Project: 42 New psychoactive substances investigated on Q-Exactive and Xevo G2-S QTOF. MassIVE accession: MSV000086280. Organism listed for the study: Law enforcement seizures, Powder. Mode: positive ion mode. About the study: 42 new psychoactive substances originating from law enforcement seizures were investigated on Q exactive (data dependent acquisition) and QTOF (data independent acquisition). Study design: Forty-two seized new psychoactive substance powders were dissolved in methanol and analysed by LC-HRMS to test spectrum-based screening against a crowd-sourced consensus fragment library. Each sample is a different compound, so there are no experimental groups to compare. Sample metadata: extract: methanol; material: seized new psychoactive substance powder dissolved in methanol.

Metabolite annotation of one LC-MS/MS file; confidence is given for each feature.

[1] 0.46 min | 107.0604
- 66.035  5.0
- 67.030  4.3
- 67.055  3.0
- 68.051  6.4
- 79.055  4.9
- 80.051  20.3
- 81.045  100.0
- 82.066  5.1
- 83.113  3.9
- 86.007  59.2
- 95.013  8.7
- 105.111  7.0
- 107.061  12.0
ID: C6H7N2+; most likely C6H6N2 as [M+H]+. No structure assigned. (p = 0.97).
Peak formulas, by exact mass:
66.035 C4H4N+ (C2H3N lost)
67.030 C3H3N2+ (C3H4 lost)
68.051 C4H6N+ (C2HN lost)
80.051 C5H6N+ (HCN lost)
81.045 C4H5N2+ (C2H2 lost)
107.061 C6H7N2+ precursor
Ranked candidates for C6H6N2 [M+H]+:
7H-pyrrolo[1,2-c]imidazole, C1=Cn2cncc2C1: 8%
2-prop-1-ynyl-1H-imidazole, CC#Cc1ncc[nH]1: 6%
4-ethynyl-1H-pyrazine, C#CN1C=CNC=C1: 3%
other: 83%

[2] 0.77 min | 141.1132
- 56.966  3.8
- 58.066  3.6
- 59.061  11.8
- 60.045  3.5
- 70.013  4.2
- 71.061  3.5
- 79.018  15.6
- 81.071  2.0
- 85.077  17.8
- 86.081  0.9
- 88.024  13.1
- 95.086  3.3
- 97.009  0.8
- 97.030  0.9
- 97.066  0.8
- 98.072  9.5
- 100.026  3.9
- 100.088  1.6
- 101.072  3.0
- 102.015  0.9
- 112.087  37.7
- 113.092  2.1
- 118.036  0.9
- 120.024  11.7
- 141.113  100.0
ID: C6H13N4+; most likely C6H12N4 as [M+H]+. No structure assigned. (p = 0.90).
Peak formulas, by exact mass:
58.066 C3H8N+ (C3H5N3 lost)
59.061 C2H7N2+ (C4H6N2 lost)
71.061 C3H7N2+ (C3H6N2 lost)
85.077 C4H9N2+ (C2H4N2 lost)
98.072 C4H8N3+ (C2H5N lost)
100.088 C4H10N3+ (C2H3N lost)
112.087 C5H10N3+ (CH3N lost)
141.113 C6H13N4+ precursor

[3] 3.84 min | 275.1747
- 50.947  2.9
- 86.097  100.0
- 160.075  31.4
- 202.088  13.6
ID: C16H23N2O2+; most likely C16H22N2O2 as [M+H]+. No structure assigned. Class: Indoles and derivatives. (p = 0.97).
Peak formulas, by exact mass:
86.097 C5H12N+
160.075 C10H10NO+
202.088 C12H12NO2+ (C4H11N lost)

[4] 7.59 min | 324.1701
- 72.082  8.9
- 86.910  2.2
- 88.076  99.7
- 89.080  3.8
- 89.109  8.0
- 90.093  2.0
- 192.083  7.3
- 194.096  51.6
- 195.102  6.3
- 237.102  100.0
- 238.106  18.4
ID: C19H22N3O2+; most likely C19H21N3O2 as [M+H]+. No structure assigned. (p = 0.82).
Peak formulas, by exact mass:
72.082 C4H10N+
88.076 C4H10NO+
89.109 C4H13N2+
192.083 C14H10N+
194.096 C14H12N+
237.102 C15H13N2O+ (C4H9NO lost)

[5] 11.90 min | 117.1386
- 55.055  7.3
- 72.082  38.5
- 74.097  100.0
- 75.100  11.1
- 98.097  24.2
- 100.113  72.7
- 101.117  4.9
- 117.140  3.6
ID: C6H17N2+; most likely C6H16N2 as [M+H]+. No structure assigned. Class: Organonitrogen compounds. (p = 0.95).
Peak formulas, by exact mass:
55.055 C4H7+ (C2H10N2 lost)
72.082 C4H10N+ (C2H7N lost)
74.097 C4H12N+ (C2H5N lost)
100.113 C6H14N+ (NH3 lost)
117.140 C6H17N2+ precursor
Ranked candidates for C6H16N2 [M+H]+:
N',N'-diethylethane-1,2-diamine, CCN(CC)CCN: 13%
other: 87%

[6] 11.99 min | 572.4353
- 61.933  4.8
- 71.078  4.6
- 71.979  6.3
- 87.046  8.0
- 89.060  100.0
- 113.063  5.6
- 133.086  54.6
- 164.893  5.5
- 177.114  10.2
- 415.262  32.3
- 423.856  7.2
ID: C28H62NO10+; most likely C28H58O10 as [M+NH4]+. No structure assigned. Class: Organooxygen compounds. (p = 0.96).
Peak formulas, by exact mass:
87.046 C4H7O2+
89.060 C4H9O2+
133.086 C6H13O3+
177.114 C8H17O4+
Ranked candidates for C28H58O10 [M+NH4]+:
CCCCCCCCCCOCCOCCOCCOCCOCCOCCOCCOCCOCCO: 13%
CCCCCCC(CCC)OCCOCCOCCOCCOCCOCCOCCOCCOCCO: 5%
CCCCCCCCC(C)OCCOCCOCCOCCOCCOCCOCCOCCOCCO (in silico): 4%
other: 78%

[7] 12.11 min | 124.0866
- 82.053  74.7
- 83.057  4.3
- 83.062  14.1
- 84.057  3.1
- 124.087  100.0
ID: The ion is C6H10N3+. (p = 0.99).
Peak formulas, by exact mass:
83.062 C4H7N2+ (C2H3N lost)
124.087 C6H10N3+ precursor
